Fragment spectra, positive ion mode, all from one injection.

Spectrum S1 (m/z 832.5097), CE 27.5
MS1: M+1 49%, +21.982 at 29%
647.5020 -- 320
374.2693 -- 69 <C23H36NO3+>
361.2728 -- 446 <C23H37O3+>
355.0694 -- 106 <C18H13NO7+•>
269.2251 -- 111 <C20H29+>
239.0951 -- 71
203.1785 -- 305 <C15H23+>
186.0777 -- 170
185.0770 -- 200
184.0730 -- 999
171.1159 -- 138 <C13H15+>
161.1320 -- 70 <C12H17+>
157.1010 -- 70 <C12H13+>
147.1165 -- 88 <C11H15+>
145.1010 -- 78 <C11H13+>
143.0852 -- 60 <C11H11+>
135.1167 -- 68 <C10H15+>
133.1009 -- 247 <C10H13+>
131.0855 -- 147 <C10H11+>
129.0544 -- 76 <C6H9O3+>
121.1010 -- 158 <C9H13+>
119.0854 -- 313 <C9H11+>
117.0695 -- 139 <C9H9+>
109.1012 -- 115 <C8H13+>
107.0855 -- 172 <C8H11+>
105.0698 -- 187 <C8H9+>
97.0648 -- 66 <C6H9O+>
95.0854 -- 222 <C7H11+>
93.0697 -- 184 <C7H9+>
91.0538 -- 282 <C7H7+>
88.0392 -- 90 <C3H6NO2+>
81.0698 -- 286 <C6H9+>
79.0542 -- 125 <C6H7+>
69.0700 -- 98 <C5H9+>
67.0544 -- 233 <C5H7+>
55.0546 -- 71 <C4H7+>
Assignment: [M+H]+ of PS 40:8, C46H74NO10P (rule-based lipid annotation). RT = 765 s

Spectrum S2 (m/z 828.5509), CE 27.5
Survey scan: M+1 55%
184.0729 -- 999
86.0963 -- 41 <C5H12N+>
Assignment: The ion is C46H80NNaO8P+. Class: Glycerophospholipids. This ion alone may not settle the call. Estimated probability 0.92. RT = 758 s

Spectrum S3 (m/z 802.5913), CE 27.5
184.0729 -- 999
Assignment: Lipid PC 36:2;O (C44H84NO9P, [M+H]+); chains and positions are not fixed. Estimated probability 0.92. RT = 768 s

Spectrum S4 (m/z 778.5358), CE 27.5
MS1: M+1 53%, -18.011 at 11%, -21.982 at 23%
184.0731 -- 999
86.0962 -- 44 <C5H12N+>
Assignment: Ion C44H77NO8P+, likely [M+H]+ of C44H76NO8P; structure open. Class: Glycerophospholipids. Estimated probability 0.93. RT = 764 s

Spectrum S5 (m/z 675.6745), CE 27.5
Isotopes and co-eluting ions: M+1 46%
338.3409 -- 999 <C22H44NO+>
321.3145 -- 443 <C22H41O+>
303.3036 -- 284 <C22H39+>
268.2622 -- 44 <C17H34NO+>
226.2153 -- 46 <C14H28NO+>
191.1792 -- 58 <C14H23+>
184.0731 -- 150
170.1532 -- 54 <C10H20NO+>
163.1477 -- 92 <C12H19+>
149.1322 -- 147 <C11H17+>
142.1223 -- 76 <C8H16NO+>
137.1324 -- 53 <C10H17+>
135.1166 -- 164 <C10H15+>
128.1067 -- 98 <C7H14NO+>
125.1323 -- 119 <C9H17+>
125.0957 -- 74 <C8H13O+>
123.1166 -- 85 <C9H15+>
121.1015 -- 92 <C9H13+>
114.0911 -- 114 <C6H12NO+>
111.1168 -- 162 <C8H15+>
111.0806 -- 96 <C7H11O+>
109.1012 -- 122 <C8H13+>
100.0754 -- 75 <C5H10NO+>
97.1011 -- 283 <C7H13+>
97.0647 -- 56 <C6H9O+>
95.0855 -- 178 <C7H11+>
85.1011 -- 75 <C6H13+>
83.0855 -- 227 <C6H11+>
81.0698 -- 137 <C6H9+>
71.0855 -- 105 <C5H11+>
69.0699 -- 149 <C5H9+>
67.0542 -- 60 <C5H7+>
57.0702 -- 113 <C4H9+>
Assignment: The ion is C44H87N2O2+. Class: Fatty Acyls. Estimated probability 0.99. RT = 764 s

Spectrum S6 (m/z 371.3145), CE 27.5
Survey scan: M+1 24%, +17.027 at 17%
147.0649 -- 824 <C6H11O4+>
129.0544 -- 999 <C6H9O3+>
111.0439 -- 364 <C6H7O2+>
101.0596 -- 277 <C5H9O2+>
71.0855 -- 251 <C5H11+>
57.0702 -- 174 <C4H9+ from *CCCC>
Assignment: Level 2: Di(2-ethylhexyl) adipate | C22H42O4 | [M+H]+ | CCCCC(CC)COC(=O)CCCCC(=O)OCC(CC)CCCC. RT = 753 s

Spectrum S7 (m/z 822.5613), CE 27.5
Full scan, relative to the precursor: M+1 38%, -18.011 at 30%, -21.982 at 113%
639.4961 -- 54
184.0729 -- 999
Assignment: The ion is C44H82NNaO9P+. This ion alone may not settle the call. Estimated probability 0.94. RT = 759 s

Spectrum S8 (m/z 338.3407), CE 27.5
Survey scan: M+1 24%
338.3407 -- 999 <C22H44NO+ precursor>
321.3144 -- 488 <C22H41O+>
303.3040 -- 523 <C22H39+>
184.1694 -- 105 <C11H22NO+>
177.1639 -- 145 <C13H21+>
170.1535 -- 108 <C10H20NO+>
163.1477 -- 205 <C12H19+>
156.1381 -- 107 <C9H18NO+>
149.1323 -- 338 <C11H17+>
142.1223 -- 181 <C8H16NO+>
139.1113 -- 123 <C9H15O+>
137.1321 -- 112 <C10H17+>
135.1167 -- 383 <C10H15+>
128.1066 -- 246 <C7H14NO+>
125.1324 -- 190 <C9H17+>
125.0959 -- 170 <C8H13O+>
123.1167 -- 208 <C9H15+>
121.1010 -- 291 <C9H13+>
114.0913 -- 336 <C6H12NO+>
111.1167 -- 492 <C8H15+>
111.0803 -- 255 <C7H11O+>
109.1011 -- 406 <C8H13+>
107.0854 -- 131 <C8H11+>
100.0755 -- 253 <C5H10NO+>
97.1011 -- 805 <C7H13+>
97.0648 -- 192 <C6H9O+>
95.0854 -- 496 <C7H11+>
93.0697 -- 118 <C7H9+>
85.1011 -- 256 <C6H13+>
83.0854 -- 835 <C6H11+>
81.0698 -- 409 <C6H9+>
71.0855 -- 363 <C5H11+>
69.0699 -- 492 <C5H9+>
67.0545 -- 113 <C5H7+>
57.0702 -- 476 <C4H9+>
55.0546 -- 105 <C4H7+>
Assignment: The ion is C22H44NO+. Class: Fatty Acyls. May be an in-source fragment. Estimated probability 1.00. RT = 763 s

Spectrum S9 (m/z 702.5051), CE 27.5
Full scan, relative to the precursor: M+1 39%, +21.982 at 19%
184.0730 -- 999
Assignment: [M+H]+ of PC 30:2, C38H72NO8P (rule-based lipid annotation). RT = 764 s

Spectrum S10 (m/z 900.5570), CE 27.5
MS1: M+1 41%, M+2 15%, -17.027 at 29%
868.0060 -- 82
623.5002 -- 770
508.0586 -- 99
400.0767 -- 74
337.2729 -- 999 <C21H37O3+>
280.8271 -- 79
269.2272 -- 77
263.2328 -- 92
203.1790 -- 121 <C15H23+>
184.0731 -- 80
183.0702 -- 65
164.9619 -- 90
123.1161 -- 82 <C9H15+>
121.1008 -- 97 <C9H13+>
119.0856 -- 135 <C9H11+>
109.1011 -- 108 <C8H13+>
105.0698 -- 77 <C8H9+>
95.0853 -- 167 <C7H11+>
93.0698 -- 85 <C7H9+>
91.0542 -- 86 <C7H7+>
81.0698 -- 175 <C6H9+>
67.0543 -- 129 <C5H7+>
Assignment: Level 3: PI 38:6 | C47H79O13P | [M+NH4]+. Sum composition; the individual chains are not resolved. RT = 760 s

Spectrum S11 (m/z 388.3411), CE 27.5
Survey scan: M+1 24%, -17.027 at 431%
147.0649 -- 999 <C6H11O4+>
129.0544 -- 859 <C6H9O3+>
111.0439 -- 204 <C6H7O2+>
101.0596 -- 153 <C5H9O2+>
71.0855 -- 178 <C5H11+>
57.0702 -- 114 <C4H9+>
Assignment: The ion is C22H46NO4+. Class: Fatty Acyls. Estimated probability 1.00. RT = 765 s

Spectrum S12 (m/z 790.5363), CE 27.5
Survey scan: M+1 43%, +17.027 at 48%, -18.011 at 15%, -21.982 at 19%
649.5135 -- 59
184.0730 -- 999
95.0852 -- 43 <C7H11+>
Assignment: The ion is C45H77NO8P+. Estimated probability 1.00. RT = 763 s

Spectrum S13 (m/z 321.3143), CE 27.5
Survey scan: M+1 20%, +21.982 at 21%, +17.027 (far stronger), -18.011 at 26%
321.3147 -- 999 <C22H41O+ precursor>
303.3051 -- 173 <C22H39+>
192.0993 -- 136
186.9095 -- 124
111.1161 -- 157 <C8H15+>
110.8640 -- 144
109.1011 -- 288 <C8H13+>
97.1012 -- 302 <C7H13+>
95.0854 -- 235 <C7H11+>
90.9767 -- 294
83.0854 -- 307 <C6H11+>
81.0698 -- 204 <C6H9+>
71.0855 -- 141 <C5H11+>
69.0700 -- 136 <C5H9+>
Assignment: The ion is C22H41O+. May be an in-source fragment. Estimated probability 0.99. RT = 766 s

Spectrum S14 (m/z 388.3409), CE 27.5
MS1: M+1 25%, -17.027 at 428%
147.0648 -- 999 <C6H11O4+>
129.0544 -- 862 <C6H9O3+>
111.0438 -- 224 <C6H7O2+>
101.0595 -- 126 <C5H9O2+>
71.0855 -- 181 <C5H11+>
57.0702 -- 104 <C4H9+>
Assignment: The ion is C22H46NO4+. Class: Fatty Acyls. Estimated probability 1.00. RT = 754 s

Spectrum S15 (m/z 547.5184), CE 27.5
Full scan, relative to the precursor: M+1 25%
227.2109 -- 283 <C13H27N2O+>
210.1848 -- 999 <C13H24NO+>
Assignment: Level 4: C35H67N2O2+. RT = 761 s

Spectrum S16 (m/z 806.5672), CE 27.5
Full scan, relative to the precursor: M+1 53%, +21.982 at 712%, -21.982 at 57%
184.0731 -- 999
119.0852 -- 41 <C9H11+>
Assignment: Level 3: PC 38:6 | C46H80NO8P | [M+H]+. RT = 753 s

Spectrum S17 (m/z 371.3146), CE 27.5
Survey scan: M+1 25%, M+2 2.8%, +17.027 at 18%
147.0649 -- 851 <C6H11O4+>
129.0544 -- 999 <C6H9O3+>
111.0439 -- 369 <C6H7O2+>
101.0596 -- 287 <C5H9O2+>
71.0856 -- 260 <C5H11+>
57.0702 -- 169 <C4H9+ from *CCCC>
Assignment: Level 2: Di(2-ethylhexyl) adipate | C22H42O4 | [M+H]+ | CCCCC(CC)COC(=O)CCCCC(=O)OCC(CC)CCCC. Belongs to Lipids and lipid-like molecules / Fatty Acyls. RT = 764 s

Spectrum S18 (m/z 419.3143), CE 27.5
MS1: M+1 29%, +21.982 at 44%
167.0332 -- 76 <C8H7O4+>
149.0231 -- 943 <C8H5O3+>
127.1480 -- 41 <C9H19+>
85.1011 -- 620 <C6H13+>
71.0855 -- 999 <C5H11+>
57.0702 -- 460 <C4H9+>
Assignment: Formula only (level 4): C26H42O4, [M+H]+. RT = 755 s

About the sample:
Acquired on: Thermo Q Exactive Orbitrap
This injection: run type: pooled QC; method: positive mode; chromatography: Reversed phase; Imtakt Cadenza CD-C18 (150 x 2.1mm, 3um); material: Heart; genotype: WT; sample source: Heart
Project: Effect of high fat diet on heart lipidome in CHCHD10 mutant mice
